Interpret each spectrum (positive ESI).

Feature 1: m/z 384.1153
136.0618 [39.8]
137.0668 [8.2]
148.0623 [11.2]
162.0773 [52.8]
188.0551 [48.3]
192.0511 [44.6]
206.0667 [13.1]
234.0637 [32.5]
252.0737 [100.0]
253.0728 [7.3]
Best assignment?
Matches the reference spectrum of S-N6-succinyladenosine. Formula C14H17N5O8, ion [M+H]+, structure O=C(O)CC(Nc1ncnc2c1ncn2C1OC(CO)C(O)C1O)C(=O)O. RT = 2.4 min

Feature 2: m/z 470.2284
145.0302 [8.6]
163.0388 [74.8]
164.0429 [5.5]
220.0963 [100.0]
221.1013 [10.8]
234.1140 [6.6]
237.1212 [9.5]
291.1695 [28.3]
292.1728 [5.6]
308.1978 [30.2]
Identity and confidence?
Assigned ions: 291.1695 C16H23N2O3+, 220.0963 C12H14NO3+, 163.0388 C9H7O3+. [M+H]+ of C25H31N3O6. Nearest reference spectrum Di-caffeoyl-spermidine, O=C(C=Cc1ccc(O)c(O)c1)NCCCCNCCCNC(=O)C=Cc1ccc(O)c(O)c1; the fit is partial, so an isomer is as likely. RT = 3.4 min

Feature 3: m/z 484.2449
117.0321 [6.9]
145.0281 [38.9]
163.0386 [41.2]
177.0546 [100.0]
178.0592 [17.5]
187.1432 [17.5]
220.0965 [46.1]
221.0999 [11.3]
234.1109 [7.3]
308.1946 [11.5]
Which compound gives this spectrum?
Fragments: 220.0965 C12H14NO3+, 177.0546 C10H9O3+. Caffeoyl,feruloyl-spermidine, COc1cc(C=CC(=O)NCCCCNCCCNC(=O)C=Cc2ccc(O)c(O)c2)ccc1O or a close isomer (C26H33N3O6, [M+H]+). Estimated probability 0.92. RT = 3.6 min.
Chance of each structure for C26H33N3O6 [M+H]+: Caffeoyl,feruloyl-spermidine, COc1cc(C=CC(=O)NCCCCNCCCNC(=O)C=Cc2ccc(O)c(O)c2)ccc1O 0.18 | COc1cc(C=CC(=O)N(CCCCN)CCCNC(=O)C=Cc2ccc(O)c(O)c2)ccc1O (in silico) 0.03 | something else 0.79

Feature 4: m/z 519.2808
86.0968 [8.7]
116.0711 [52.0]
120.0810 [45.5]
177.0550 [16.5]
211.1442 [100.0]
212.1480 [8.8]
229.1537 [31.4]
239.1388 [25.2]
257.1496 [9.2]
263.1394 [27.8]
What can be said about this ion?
Likely formula C26H38N4O7 ([M+H]+, ion C26H39N4O7+). Likely class: Carboxylic acids and derivatives. Estimated probability 0.93. RT = 3.6 min

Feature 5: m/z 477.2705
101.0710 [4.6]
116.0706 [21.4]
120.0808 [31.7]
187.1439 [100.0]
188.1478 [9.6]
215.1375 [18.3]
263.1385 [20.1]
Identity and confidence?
Assigned ions: 263.1385 C14H19N2O3+, 187.1439 C9H19N2O2+, 120.0808 C8H10N+, 116.0706 C5H10NO2+, 101.0710 C4H9N2O+. Likely formula C24H36N4O6 ([M+H]+, ion C24H37N4O6+). Estimated probability 0.99. RT = 3.7 min.
Chance of each structure for C24H36N4O6 [M+H]+: CCC(C)C(NC(=O)C(N)C(C)O)C(=O)NC(Cc1ccccc1)C(=O)N1CCCC1C(=O)O (in silico) 0.13 | CC(C)CC(NC(=O)C(N)C(C)O)C(=O)NC(Cc1ccccc1)C(=O)N1CCCC1C(=O)O (in silico) 0.08 | something else 0.79

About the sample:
Organism or sample type: Mus musculus
MS platform: maXis
Preparation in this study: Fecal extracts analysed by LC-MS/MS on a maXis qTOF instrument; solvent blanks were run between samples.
Time: week 1
Method: maXis qTOF, LC-MS/MS
Material: feces
Treatment: antibiotics (ampicillin, vancomycin, neomycin, metronidazole) and bile acid gavage
Title: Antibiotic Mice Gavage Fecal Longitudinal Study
Tags: Bile Acids, Gavage Mice, Fecal Longitudinal
